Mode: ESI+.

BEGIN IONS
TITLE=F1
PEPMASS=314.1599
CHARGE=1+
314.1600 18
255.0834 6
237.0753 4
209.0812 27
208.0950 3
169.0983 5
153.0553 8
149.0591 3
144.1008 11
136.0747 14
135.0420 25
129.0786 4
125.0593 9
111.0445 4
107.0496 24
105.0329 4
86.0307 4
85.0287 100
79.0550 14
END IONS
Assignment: Ion formula C15H24NO6+; adduct and structure open. Likely class: Fatty Acyls. (p = 1.00). It comes off at 1.7 min.
Fragment ions: 314.1600: C15H24NO6+ precursor | 237.0753: C12H13O5+ (loss of C3H11NO) | 209.0812: C11H13O4+ (loss of C4H11NO2) | 153.0553: C8H9O3+ (loss of C7H15NO3) | 125.0593: C7H9O2+ (loss of C8H15NO4) | 111.0445: C6H7O2+ | 107.0496: C7H7O+ | 85.0287: C4H5O2+ | 79.0550: C6H7+

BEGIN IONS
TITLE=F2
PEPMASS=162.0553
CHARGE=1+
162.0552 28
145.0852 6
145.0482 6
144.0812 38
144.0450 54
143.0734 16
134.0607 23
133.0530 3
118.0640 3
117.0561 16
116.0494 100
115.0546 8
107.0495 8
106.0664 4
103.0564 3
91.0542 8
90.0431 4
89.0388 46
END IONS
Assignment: Ion formula C9H8NO2+; adduct and structure open. Possibly formed in the source. (p = 1.00). It comes off at 1.8 min.
Fragment ions: 162.0552: C9H8NO2+ precursor | 144.0450: C9H6NO+ (loss of H2O) | 134.0607: C8H8NO+ (loss of CO) | 116.0494: C8H6N+ (loss of CH2O2) | 107.0495: C7H7O+ (loss of C2HNO) | 91.0542: C7H7+ (loss of C2HNO2) | 89.0388: C7H5+ (loss of C2H3NO2)

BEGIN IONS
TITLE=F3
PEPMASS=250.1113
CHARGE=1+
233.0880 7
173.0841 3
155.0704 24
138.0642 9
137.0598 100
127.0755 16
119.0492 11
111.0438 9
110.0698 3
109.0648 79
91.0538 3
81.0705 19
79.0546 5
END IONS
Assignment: Likely formula C10H16O4S ([M+NH4]+, ion C10H20NO4S+). (p = 0.73). It comes off at 1.7 min.
Fragment ions: 155.0704: C8H11O3+ (loss of C2H9NOS) | 137.0598: C8H9O2+ (loss of C2H11NO2S) | 127.0755: C7H11O2+ (loss of C3H9NO2S) | 119.0492: C8H7O+ (loss of C2H13NO3S) | 111.0438: C6H7O2+ (loss of C4H13NO2S) | 109.0648: C7H9O+ (loss of C3H11NO3S) | 81.0705: C6H9+ (loss of C4H11NO4S) | 79.0546: C6H7+ (loss of C4H13NO4S)

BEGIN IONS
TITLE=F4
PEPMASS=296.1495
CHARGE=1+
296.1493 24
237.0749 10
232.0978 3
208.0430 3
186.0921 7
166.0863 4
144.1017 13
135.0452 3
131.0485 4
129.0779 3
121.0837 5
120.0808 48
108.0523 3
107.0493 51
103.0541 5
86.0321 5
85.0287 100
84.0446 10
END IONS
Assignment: Ion formula C15H22NO5+; adduct and structure open. (p = 1.00). It comes off at 1.7 min.
Candidates for C15H21NO5 [M+H]+, with the chance of each: 4-hydroxyphenylacetoylcarnitine, C[N+](C)(C)CC(CC(=O)[O-])OC(=O)Cc1ccc(O)cc1 0.18 | other 0.82
Fragment ions: 296.1493: C15H22NO5+ precursor | 186.0921: C12H12NO+ (loss of C3H10O4) | 166.0863: C9H12NO2+ (loss of C6H10O3) | 144.1017: C7H14NO2+ (loss of C8H8O3) | 120.0808: C8H10N+ (loss of C7H12O5) | 107.0493: C7H7O+ (loss of C8H15NO4) | 103.0541: C8H7+ (loss of C7H15NO5) | 85.0287: C4H5O2+ | 84.0446: C4H6NO+

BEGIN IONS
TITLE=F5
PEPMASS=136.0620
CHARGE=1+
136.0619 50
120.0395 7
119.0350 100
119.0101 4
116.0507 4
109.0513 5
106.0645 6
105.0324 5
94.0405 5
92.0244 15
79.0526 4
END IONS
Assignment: Ion formula C5H6N5+; adduct and structure open. (p = 1.00). It comes off at 1.5 min.
Fragment ions: 136.0619: C5H6N5+ precursor | 119.0350: C5H3N4+ (loss of NH3) | 109.0513: C4H5N4+ (loss of HCN) | 94.0405: C4H4N3+ (loss of CH2N2) | 92.0244: C4H2N3+ (loss of CH4N2)

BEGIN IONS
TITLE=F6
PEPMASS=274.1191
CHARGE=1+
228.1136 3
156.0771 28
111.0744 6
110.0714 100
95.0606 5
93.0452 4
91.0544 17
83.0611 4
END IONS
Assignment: Level 2: C14H15N3O3 | [M+H]+ | O=C(Cc1ccccc1)NC(Cc1cnc[nH]1)C(=O)O A positional isomer or stereoisomer could give the same spectrum. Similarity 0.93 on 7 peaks. It comes off at 1.2 min.
Fragment ions: 228.1136: C13H14N3O+ (loss of CH2O2) | 156.0771: C6H10N3O2+ (*NC(Cc1cnc[nH]1)C(=O)O) | 110.0714: C5H8N3+ histidine immonium | 95.0606: C5H7N2+ (loss of C9H9NO3) | 93.0452: C5H5N2+ (loss of C9H11NO3) | 91.0544: C7H7+ benzyl/tropylium | 83.0611: C4H7N2+ (*Cc1cnc[nH]1)

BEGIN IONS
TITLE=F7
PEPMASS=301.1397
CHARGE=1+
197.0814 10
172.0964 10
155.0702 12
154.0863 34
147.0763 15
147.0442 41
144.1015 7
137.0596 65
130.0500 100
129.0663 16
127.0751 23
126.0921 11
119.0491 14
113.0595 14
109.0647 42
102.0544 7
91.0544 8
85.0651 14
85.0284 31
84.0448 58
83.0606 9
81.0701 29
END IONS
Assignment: Likely formula C13H20N2O6 ([M+H]+, ion C13H21N2O6+). (p = 0.91). It comes off at 1.1 min.
Fragment ions: 197.0814: C10H13O4+ (loss of C3H8N2O2) | 172.0964: C8H14NO3+ (loss of C5H7NO3) | 155.0702: C8H11O3+ (loss of C5H10N2O3) | 154.0863: C8H12NO2+ (loss of C5H9NO4) | 147.0763: C5H11N2O3+ (loss of C8H10O3) | 147.0442: C9H7O2+ (loss of C4H14N2O4) | 144.1015: C7H14NO2+ (loss of C6H7NO4) | 137.0596: C8H9O2+ (loss of C5H12N2O4) | 130.0500: C5H8NO3+ (loss of C8H13NO3) | 129.0663: C5H9N2O2+ (loss of C8H12O4) | 127.0751: C7H11O2+ (loss of C6H10N2O4) | 126.0921: C7H12NO+ (loss of C6H9NO5) | 119.0491: C8H7O+ (loss of C5H14N2O5) | 113.0595: C6H9O2+ (loss of C7H12N2O4) | 109.0647: C7H9O+ (loss of C6H12N2O5) | 102.0544: C4H8NO2+ (loss of C9H13NO4) | 91.0544: C7H7+ | 85.0651: C5H9O+ | 85.0284: C4H5O2+ | 84.0448: C4H6NO+ | 83.0606: C4H7N2+ | 81.0701: C6H9+

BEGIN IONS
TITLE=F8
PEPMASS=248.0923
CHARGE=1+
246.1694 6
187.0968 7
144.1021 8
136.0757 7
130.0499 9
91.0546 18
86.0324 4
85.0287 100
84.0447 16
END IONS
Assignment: Likely formula C13H13NO4 ([M+H]+, ion C13H14NO4+). (p = 0.74). It comes off at 2.0 min.
Fragment ions: 136.0757: C8H10NO+ (loss of C5H4O3) | 130.0499: C5H8NO3+ (loss of C8H6O) | 91.0546: C7H7+ (loss of C6H7NO4) | 85.0287: C4H5O2+ (loss of C9H9NO2) | 84.0447: C4H6NO+ (loss of C9H8O3)

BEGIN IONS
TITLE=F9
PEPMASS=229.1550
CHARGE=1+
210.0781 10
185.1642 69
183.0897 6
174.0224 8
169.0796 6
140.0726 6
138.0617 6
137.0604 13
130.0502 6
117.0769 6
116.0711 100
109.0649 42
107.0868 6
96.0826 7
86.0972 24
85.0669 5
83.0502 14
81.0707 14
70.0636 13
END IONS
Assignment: Likely formula C11H20N2O3 ([M+H]+, ion C11H21N2O3+). Likely class: Carboxylic acids and derivatives. (p = 0.94). It comes off at 1.6 min.
Candidates for C11H20N2O3 [M+H]+, with the chance of each: H-Ile-Pro-OH, CCC(C)C(N)C(=O)N1CCCC1C(=O)O 0.13 | other 0.87
Fragment ions: 185.1642: C10H21N2O+ (loss of CO2) | 137.0604: C8H9O2+ (loss of C3H12N2O) | 130.0502: C5H8NO3+ (loss of C6H13N) | 116.0711: C5H10NO2+ (loss of C6H11NO) | 109.0649: C7H9O+ (loss of C4H12N2O2) | 86.0972: C5H12N+ (loss of C6H9NO3) | 83.0502: C5H7O+ (loss of C6H14N2O2) | 81.0707: C6H9+ (loss of C5H12N2O3)

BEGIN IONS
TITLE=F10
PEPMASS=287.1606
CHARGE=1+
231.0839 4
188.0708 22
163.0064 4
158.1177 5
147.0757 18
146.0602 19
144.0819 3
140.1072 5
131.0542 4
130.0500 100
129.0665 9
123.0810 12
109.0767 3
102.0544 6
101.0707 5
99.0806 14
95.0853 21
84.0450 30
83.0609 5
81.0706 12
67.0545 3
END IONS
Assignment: Likely formula C13H22N2O5 ([M+H]+, ion C13H23N2O5+). Likely class: Carboxylic acids and derivatives. (p = 0.93). It comes off at 1.3 min.
Fragment ions: 188.0708: C11H10NO2+ (loss of C2H13NO3) | 158.1177: C8H16NO2+ (loss of C5H7NO3) | 147.0757: C5H11N2O3+ (loss of C8H12O2) | 146.0602: C9H8NO+ (loss of C4H15NO4) | 140.1072: C8H14NO+ (loss of C5H9NO4) | 130.0500: C5H8NO3+ (loss of C8H15NO2) | 129.0665: C5H9N2O2+ (loss of C8H14O3) | 123.0810: C8H11O+ (loss of C5H12N2O4) | 102.0544: C4H8NO2+ (loss of C9H15NO3) | 101.0707: C4H9N2O+ (loss of C9H14O4) | 99.0806: C6H11O+ (loss of C7H12N2O4) | 95.0853: C7H11+ (loss of C6H12N2O5) | 84.0450: C4H6NO+ | 83.0609: C4H7N2+ | 81.0706: C6H9+

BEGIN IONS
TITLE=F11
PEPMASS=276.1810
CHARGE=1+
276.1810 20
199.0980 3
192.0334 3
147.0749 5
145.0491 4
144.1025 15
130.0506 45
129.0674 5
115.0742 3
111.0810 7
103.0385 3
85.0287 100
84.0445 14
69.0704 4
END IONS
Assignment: [M+H]+ of CAR 6:0;O, C13H25NO5 (rule-based lipid annotation). Only the carbons, unsaturation and extra oxygens of the chain are known. It comes off at 1.6 min.
Fragment ions: 276.1810: C13H26NO5+ precursor | 144.1025: C7H14NO2+ (loss of C6H12O3) | 130.0506: C5H8NO3+ (loss of C8H18O2) | 111.0810: C7H11O+ (loss of C6H15NO4) | 85.0287: C4H5O2+ (loss of C9H21NO3) | 84.0445: C4H6NO+ (loss of C9H20O4)

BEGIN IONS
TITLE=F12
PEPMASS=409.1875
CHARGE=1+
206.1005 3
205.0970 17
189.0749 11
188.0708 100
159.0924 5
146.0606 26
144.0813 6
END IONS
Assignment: Ion formula C22H25N4O4+; adduct and structure open. Likely class: Indoles and derivatives. (p = 0.99). It comes off at 1.5 min.
Candidates for C11H12N2O2 [2M+H]+, with the chance of each: Tryptophan, NC(Cc1c[nH]c2ccccc12)C(=O)O 0.30 | other 0.70
Fragment ions: 205.0970: C11H13N2O2+ | 188.0708: C11H10NO2+ | 159.0924: C10H11N2+ | 146.0606: C9H8NO+ | 144.0813: C10H10N+

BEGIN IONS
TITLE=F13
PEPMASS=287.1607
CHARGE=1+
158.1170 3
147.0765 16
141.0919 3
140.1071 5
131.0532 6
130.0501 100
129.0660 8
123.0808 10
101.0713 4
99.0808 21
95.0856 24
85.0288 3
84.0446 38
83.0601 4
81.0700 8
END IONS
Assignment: Likely formula C13H22N2O5 ([M+H]+, ion C13H23N2O5+). Likely class: Carboxylic acids and derivatives. (p = 0.93). It comes off at 1.7 min.
Fragment ions: 147.0765: C5H11N2O3+ (loss of C8H12O2) | 140.1071: C8H14NO+ (loss of C5H9NO4) | 130.0501: C5H8NO3+ (loss of C8H15NO2) | 129.0660: C5H9N2O2+ (loss of C8H14O3) | 123.0808: C8H11O+ (loss of C5H12N2O4) | 99.0808: C6H11O+ (loss of C7H12N2O4) | 95.0856: C7H11+ (loss of C6H12N2O5) | 84.0446: C4H6NO+ | 83.0601: C4H7N2+ | 81.0700: C6H9+

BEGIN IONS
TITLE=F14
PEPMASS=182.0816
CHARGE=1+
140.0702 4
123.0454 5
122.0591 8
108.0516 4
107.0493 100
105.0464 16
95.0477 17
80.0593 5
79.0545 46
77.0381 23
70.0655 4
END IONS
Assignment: Ion formula C9H12NO3+; adduct and structure open. (p = 1.00). It comes off at 2.1 min.
Fragment ions: 140.0702: C7H10NO2+ (loss of C2H2O) | 107.0493: C7H7O+ (loss of C2H5NO2) | 79.0545: C6H7+ (loss of C3H5NO3) | 77.0381: C6H5+ (loss of C3H7NO3) | 70.0655: C4H8N+ (loss of C5H4O3)

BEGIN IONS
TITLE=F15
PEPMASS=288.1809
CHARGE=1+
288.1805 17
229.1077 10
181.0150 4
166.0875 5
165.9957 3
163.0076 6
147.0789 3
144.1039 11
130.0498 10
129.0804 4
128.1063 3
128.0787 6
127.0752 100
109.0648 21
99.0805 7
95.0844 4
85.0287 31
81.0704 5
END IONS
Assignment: Ion formula C14H26NO5+; adduct and structure open. Likely class: Fatty Acyls. (p = 1.00). It comes off at 1.8 min.
Fragment ions: 288.1805: C14H26NO5+ precursor | 229.1077: C11H17O5+ (loss of C3H9N) | 130.0498: C5H8NO3+ (loss of C9H18O2) | 127.0752: C7H11O2+ (loss of C7H15NO3) | 109.0648: C7H9O+ (loss of C7H17NO4) | 99.0805: C6H11O+ (loss of C8H15NO4) | 85.0287: C4H5O2+ | 81.0704: C6H9+

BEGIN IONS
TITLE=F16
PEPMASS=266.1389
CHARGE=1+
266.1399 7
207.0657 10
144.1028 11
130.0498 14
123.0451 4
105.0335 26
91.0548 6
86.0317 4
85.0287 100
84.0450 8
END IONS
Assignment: Ion formula C14H20NO4+; adduct and structure open. (p = 1.00). It comes off at 2.4 min.
Fragment ions: 266.1399: C14H20NO4+ precursor | 207.0657: C11H11O4+ (loss of C3H9N) | 144.1028: C7H14NO2+ (loss of C7H6O2) | 130.0498: C5H8NO3+ (loss of C9H12O) | 105.0335: C7H5O+ (loss of C7H15NO3) | 91.0548: C7H7+ (loss of C7H13NO4) | 85.0287: C4H5O2+ (loss of C10H15NO2) | 84.0450: C4H6NO+ (loss of C10H14O3)

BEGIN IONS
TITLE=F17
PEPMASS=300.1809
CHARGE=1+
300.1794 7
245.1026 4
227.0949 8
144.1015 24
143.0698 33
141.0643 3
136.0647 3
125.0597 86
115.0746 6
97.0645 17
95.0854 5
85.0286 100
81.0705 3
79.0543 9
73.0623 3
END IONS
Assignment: acylcarnitine; CAR 8:2;O; C15H25NO5; [M+H]+. It comes off at 1.7 min.
Fragment ions: 300.1794: C15H26NO5+ precursor | 144.1015: C7H14NO2+ (loss of C8H12O3) | 143.0698: C7H11O3+ (loss of C8H15NO2) | 125.0597: C7H9O2+ (loss of C8H17NO3) | 115.0746: C6H11O2+ (loss of C9H15NO3) | 97.0645: C6H9O+ | 95.0854: C7H11+ | 85.0286: C4H5O2+ | 79.0543: C6H7+

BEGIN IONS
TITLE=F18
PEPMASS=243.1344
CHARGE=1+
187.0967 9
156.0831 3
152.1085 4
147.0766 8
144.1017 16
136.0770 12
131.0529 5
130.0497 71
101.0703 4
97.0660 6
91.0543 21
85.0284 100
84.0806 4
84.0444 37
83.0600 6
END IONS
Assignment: Ion formula C11H19N2O4+; adduct and structure open. (p = 0.99). It comes off at 2.0 min.
Candidates for C11H18N2O4 [M+H]+, with the chance of each: 5-amino-2-(hex-2-enoylamino)-5-oxopentanoic acid, CCCC=CC(=O)NC(CCC(N)=O)C(=O)O (in silico) 0.11 | other 0.89
Fragment ions: 187.0967: C9H15O4+ (loss of C2H4N2) | 147.0766: C5H11N2O3+ (loss of C6H8O) | 144.1017: C7H14NO2+ (loss of C4H5NO2) | 130.0497: C5H8NO3+ (loss of C6H11NO) | 101.0703: C4H9N2O+ (loss of C7H10O3) | 91.0543: C7H7+ (loss of C4H12N2O4) | 85.0284: C4H5O2+ (loss of C7H14N2O2) | 84.0806: C5H10N+ (loss of C6H9NO4) | 84.0444: C4H6NO+ (loss of C7H13NO3) | 83.0600: C4H7N2+ (loss of C7H12O4)

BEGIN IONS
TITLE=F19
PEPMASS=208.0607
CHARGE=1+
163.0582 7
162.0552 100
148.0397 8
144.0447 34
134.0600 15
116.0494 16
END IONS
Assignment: Likely formula C10H9NO4 ([M+H]+, ion C10H10NO4+). Likely class: Indoles and derivatives. (p = 1.00). It comes off at 1.8 min.
Candidates for C10H9NO4 [M+H]+, with the chance of each: 2-(7-hydroxy-2-oxo-1,3-dihydroindol-3-yl)acetic acid, O=C(O)CC1C(=O)Nc2c(O)cccc21 0.14 | 2-(6-hydroxy-2-oxo-1,3-dihydroindol-3-yl)acetic acid, O=C(O)CC1C(=O)Nc2cc(O)ccc21 0.05 | 2-(5-hydroxy-2-oxo-1,3-dihydroindol-3-yl)acetic acid, O=C(O)CC1C(=O)Nc2ccc(O)cc21 (in silico) 0.03 | other 0.78
Fragment ions: 162.0552: C9H8NO2+ (loss of CH2O2) | 148.0397: C8H6NO2+ (loss of C2H4O2) | 144.0447: C9H6NO+ (loss of CH2O2 + H2O) | 134.0600: C8H8NO+ (loss of C2H2O3) | 116.0494: C8H6N+ (loss of C2H4O4)

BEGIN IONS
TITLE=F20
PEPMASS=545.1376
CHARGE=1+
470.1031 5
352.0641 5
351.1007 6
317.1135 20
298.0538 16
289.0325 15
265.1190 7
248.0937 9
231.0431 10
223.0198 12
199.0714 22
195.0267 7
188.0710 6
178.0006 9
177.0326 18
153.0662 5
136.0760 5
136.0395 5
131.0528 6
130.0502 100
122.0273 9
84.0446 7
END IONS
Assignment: Likely formula C21H28N4O9S2 ([M+H]+, ion C21H29N4O9S2+). Likely class: Carboxylic acids and derivatives. (p = 0.99). It comes off at 2.2 min.
Candidates for C21H28N4O9S2 [M+H]+, with the chance of each: NC(CSSCC(NC(=O)CCC(NC(=O)Cc1ccccc1)C(=O)O)C(=O)NCC(=O)O)C(=O)O (in silico) 0.20 | other 0.80
Fragment ions: 265.1190: C13H17N2O4+ | 223.0198: C5H7N2O8+ | 199.0714: C8H11N2O4+ | 188.0710: C11H10NO2+ | 177.0326: C5H9N2O3S+ | 153.0662: C7H9N2O2+ | 136.0760: C8H10NO+ | 136.0395: C7H6NO2+ | 130.0502: C5H8NO3+ | 122.0273: C3H8NO2S+ | 84.0446: C4H6NO+

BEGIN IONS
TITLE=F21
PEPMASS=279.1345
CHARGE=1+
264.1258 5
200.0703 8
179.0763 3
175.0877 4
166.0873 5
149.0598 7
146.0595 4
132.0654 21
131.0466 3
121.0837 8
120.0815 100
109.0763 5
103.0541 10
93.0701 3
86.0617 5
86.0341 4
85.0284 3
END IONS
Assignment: Likely formula C14H18N2O4 ([M+H]+, ion C14H19N2O4+). (p = 0.94). It comes off at 1.5 min.
Candidates for C14H18N2O4 [M+H]+, with the chance of each: NC(Cc1ccccc1)C(=O)N1CC(O)CC1C(=O)O 0.30 | NC(Cc1ccccc1)C(=O)OC1CNC(C(=O)O)C1 0.04 | CC(=O)CC(N)C(=O)NC(Cc1ccccc1)C(=O)O (in silico) 0.03 | other 0.63
Fragment ions: 200.0703: C12H10NO2+ (loss of C2H9NO2) | 175.0877: C10H11N2O+ (loss of C4H8O3) | 166.0873: C9H12NO2+ (loss of C5H7NO2) | 149.0598: C9H9O2+ (loss of C5H10N2O2) | 146.0595: C9H8NO+ (loss of C5H11NO3) | 132.0654: C5H10NO3+ (loss of C9H9NO) | 120.0815: C8H10N+ (loss of C6H9NO4) | 109.0763: C6H9N2+ (loss of C8H10O4) | 103.0541: C8H7+ (loss of C6H12N2O4)

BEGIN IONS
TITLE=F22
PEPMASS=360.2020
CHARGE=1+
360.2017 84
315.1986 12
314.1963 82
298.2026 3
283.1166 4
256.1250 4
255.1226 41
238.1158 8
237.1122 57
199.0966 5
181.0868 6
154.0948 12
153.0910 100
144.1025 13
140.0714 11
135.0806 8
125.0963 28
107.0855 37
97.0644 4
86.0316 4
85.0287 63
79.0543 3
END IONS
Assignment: Likely formula C17H29NO7 ([M+H]+, ion C17H30NO7+). Likely class: Fatty Acyls. (p = 0.81). It comes off at 2.1 min.
Fragment ions: 360.2017: C17H30NO7+ precursor | 314.1963: C16H28NO5+ (loss of CH2O2) | 255.1226: C13H19O5+ (loss of C4H11NO2) | 199.0966: C10H15O4+ (loss of C7H15NO3) | 181.0868: C10H13O3+ (loss of C7H17NO4) | 153.0910: C9H13O2+ | 144.1025: C7H14NO2+ | 140.0714: C7H10NO2+ | 135.0806: C9H11O+ | 125.0963: C8H13O+ | 107.0855: C8H11+ | 85.0287: C4H5O2+

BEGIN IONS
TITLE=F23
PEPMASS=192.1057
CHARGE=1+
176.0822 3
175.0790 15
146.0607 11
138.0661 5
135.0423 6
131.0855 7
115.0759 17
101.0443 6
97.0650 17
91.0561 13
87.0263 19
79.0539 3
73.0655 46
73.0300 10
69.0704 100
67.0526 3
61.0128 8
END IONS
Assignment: Ion formula C8H18NO2S+; adduct and structure open. (p = 0.93). It comes off at 2.2 min.
Fragment ions: 175.0790: C8H15O2S+ (loss of NH3) | 115.0759: C6H11O2+ (loss of C2H7NS) | 97.0650: C6H9O+ (loss of C2H9NOS) | 87.0263: C4H7S+ (loss of C4H11NO2) | 73.0655: C4H9O+ (loss of C4H9NOS) | 69.0704: C5H9+ (loss of C3H9NO2S)

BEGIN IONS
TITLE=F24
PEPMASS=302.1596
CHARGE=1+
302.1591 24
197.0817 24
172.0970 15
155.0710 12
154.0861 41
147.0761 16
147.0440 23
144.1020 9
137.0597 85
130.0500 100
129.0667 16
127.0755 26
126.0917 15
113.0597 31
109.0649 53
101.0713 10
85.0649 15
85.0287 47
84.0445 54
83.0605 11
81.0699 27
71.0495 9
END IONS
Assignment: acylcarnitine; CAR 7:2;O2; C14H23NO6; [M+H]+. The places of the oxygens and of any double bond are not determined. It comes off at 1.1 min.
Fragment ions: 302.1591: C14H24NO6+ precursor | 197.0817: C10H13O4+ (loss of C4H11NO2) | 172.0970: C8H14NO3+ (loss of C6H10O3) | 155.0710: C8H11O3+ (loss of C6H13NO3) | 154.0861: C8H12NO2+ (loss of C6H12O4) | 147.0440: C9H7O2+ (loss of C5H17NO4) | 144.1020: C7H14NO2+ (loss of C7H10O4) | 137.0597: C8H9O2+ (loss of C6H15NO4) | 130.0500: C5H8NO3+ (loss of C9H16O3) | 127.0755: C7H11O2+ (loss of C7H13NO4) | 126.0917: C7H12NO+ (loss of C7H12O5) | 113.0597: C6H9O2+ (loss of C8H15NO4) | 109.0649: C7H9O+ (loss of C7H15NO5) | 85.0649: C5H9O+ | 85.0287: C4H5O2+ | 84.0445: C4H6NO+ | 81.0699: C6H9+ | 71.0495: C4H7O+

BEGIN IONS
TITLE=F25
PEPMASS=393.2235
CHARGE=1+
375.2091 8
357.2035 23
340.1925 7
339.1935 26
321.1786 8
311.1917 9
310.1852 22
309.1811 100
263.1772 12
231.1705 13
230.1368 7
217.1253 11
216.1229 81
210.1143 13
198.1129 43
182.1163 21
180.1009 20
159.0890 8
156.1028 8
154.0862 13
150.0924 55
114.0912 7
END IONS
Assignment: Likely formula C17H32N2O8 ([M+H]+, ion C17H33N2O8+). Likely class: Carboxylic acids and derivatives. (p = 0.95). It comes off at 1.9 min.
Fragment ions: 357.2035: C17H29N2O6+ (loss of 2 H2O) | 309.1811: C16H25N2O4+ (loss of CH8O4) | 231.1705: C11H23N2O3+ (loss of C6H10O5) | 216.1229: C10H18NO4+ (loss of C7H15NO4) | 198.1129: C10H16NO3+ (loss of C7H17NO5) | 156.1028: C8H14NO2+ | 154.0862: C8H12NO2+ | 150.0924: C9H12NO+ | 114.0912: C6H12NO+

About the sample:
Species: Homo sapiens
MS platform: maXis
Preparation in this study: Swabs extracted in 90% ethanol; samples injected in 50% MeOH with 1 uM sulfadimethoxine; C18 reversed-phase UHPLC on a Bruker maXis Impact, positive mode MS/MS.
Method: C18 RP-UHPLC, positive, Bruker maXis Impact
Material: urine
Clinical group: pregnant
Treatment: before probiotic supplement
Title: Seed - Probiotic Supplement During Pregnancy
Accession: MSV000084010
